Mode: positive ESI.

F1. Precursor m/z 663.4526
609.390	4
608.394	7
607.391	12	C38H56O4P+ (loss of C4H8)
603.466	2
553.352	4
552.325	11
551.330	46	C34H48O4P+
505.334	4
497.272	4
496.267	27
495.264	100
495.206	5
440.202	16
439.200	31
383.142	13	C22H24O4P+
173.009	3
158.969	3
155.965	2
Assignment: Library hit: Tris(2,4-di-tert-butylphenyl)phosphate; C42H63O4P; [M+H]+; CC(C)(C)c1ccc(OP(=O)(Oc2ccc(C(C)(C)C)cc2C(C)(C)C)Oc2ccc(C(C)(C)C)cc2C(C)(C)C)c(C(C)(C)C)c1. Compound class: Organic acids and derivatives > Organic phosphoric acids and derivatives. It comes off at 615 s.

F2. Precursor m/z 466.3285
466.333	5	C23H49NO6P+ (precursor)
448.312	2
392.292	4	C20H43NO4P+ (loss of C3H6O2)
313.330	6
312.324	20
295.319	21
294.315	100	C20H40N+
155.010	6	C3H8O5P+
Assignment: C23H49NO6P+; most likely C23H48NO6P as [M+H]+. No structure assigned. Class: Glycerophospholipids. It comes off at 400 s.
Structure candidates for C23H48NO6P [M+H]+, most likely first: CCCCCCCCC=CCCCCCCCCNCCOP(=O)(O)OCC(O)CO (in silico) 0.09 | something else 0.91

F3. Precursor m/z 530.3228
525.232	7
390.309	27
389.304	100	C25H41O3+
359.316	11	C21H43O4+
358.304	14
216.064	9	C5H15NO6P+
187.136	7
185.133	10	C14H17+
175.142	7
173.026	13
147.115	7
135.113	8
131.087	7
124.010	7
121.102	13	C9H13+
119.086	18	C9H11+
109.102	9
105.072	13
Assignment: Level 3: LPE 22:4 | C27H48NO7P | [M+H]+. It comes off at 372 s.

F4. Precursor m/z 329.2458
329.246	72	C22H33O2+ (precursor)
215.178	39
187.148	34	C14H19+
175.150	38
173.132	63	C13H17+
161.132	48	C12H17+
159.117	50	C12H15+
147.117	57	C11H15+
145.102	70	C11H13+
143.086	39	C11H11+
135.117	40	C10H15+
133.101	49	C10H13+
131.086	100	C10H11+
121.100	40	C9H13+
119.085	64	C9H11+
117.071	50	C9H9+
107.086	44	C8H11+
105.071	61	C8H9+
Assignment: The ion is C22H33O2+. It comes off at 434 s.

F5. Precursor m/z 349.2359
259.204	43
215.179	100	C16H23+
187.149	42	C14H19+
175.148	71	C13H19+
173.133	92	C13H17+
171.117	51	C13H15+
169.101	44	C13H13+
161.132	47	C12H17+
159.118	71	C12H15+
147.116	62	C11H15+
145.101	82	C11H13+
133.101	65	C10H13+
131.084	91
121.101	39	C9H13+
119.086	55	C9H11+
117.069	51	C9H9+
107.086	41	C8H11+
105.071	62	C8H9+
Assignment: The ion is C21H33O4+. It comes off at 332 s.

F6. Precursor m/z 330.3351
330.335	100	C20H44NO2+ (precursor)
313.327	3
312.326	15	C20H42NO+ (loss of H2O)
287.314	1
286.310	3	C18H40NO+ (loss of C2H4O)
269.297	1
268.292	1
189.095	1
178.083	1
171.078	1
106.087	4
102.092	4
95.088	1
Assignment: The ion is C20H44NO2+. Class: Fatty Acyls. It comes off at 363 s.

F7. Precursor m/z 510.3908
510.385	21
185.075	6
184.072	100	C5H15NO4P+
124.999	20	C2H6O4P+
105.113	4
104.107	90	C5H14NO+
Assignment: Lipid LPC O-18:0 (C26H56NO6P, [M+H]+), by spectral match. The spectrum gives chain length, not branching or attachment site. It comes off at 403 s.

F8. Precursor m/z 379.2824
379.282	14	C23H39O4+ (precursor)
347.257	96
305.205	15
291.195	19	C18H27O3+ (loss of C5H12O)
209.152	69
191.143	33	C13H19O+
181.157	34
179.140	30
177.127	47	C12H17O+
165.092	100	C10H13O2+
152.081	18
149.132	36	C11H17+
139.075	36	C8H11O2+
135.080	36	C9H11O+
133.103	15
121.099	17
109.066	14	C7H9O+
107.085	20	C8H11+
Assignment: The ion is C23H39O4+. It comes off at 416 s.

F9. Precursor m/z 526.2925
386.272	30
385.273	100
354.279	6	C24H36NO+
225.158	7
201.164	9	C15H21+
195.117	7	C15H15+
173.132	8	C13H17+
161.139	13
159.120	13
157.096	9
143.086	11	C11H11+
135.080	7
133.101	15	C10H13+
131.086	20	C10H11+
129.067	12
117.070	7	C9H9+
107.085	16	C8H11+
105.071	14	C8H9+
Assignment: Lipid: LPE 22:6 (C27H44NO7P, [M+H]+). It comes off at 343 s.

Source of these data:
Study organism: Coral
Instrument: Q Exactive
Sample metadata: material: whole coral
Data set: Coral Organelles
MassIVE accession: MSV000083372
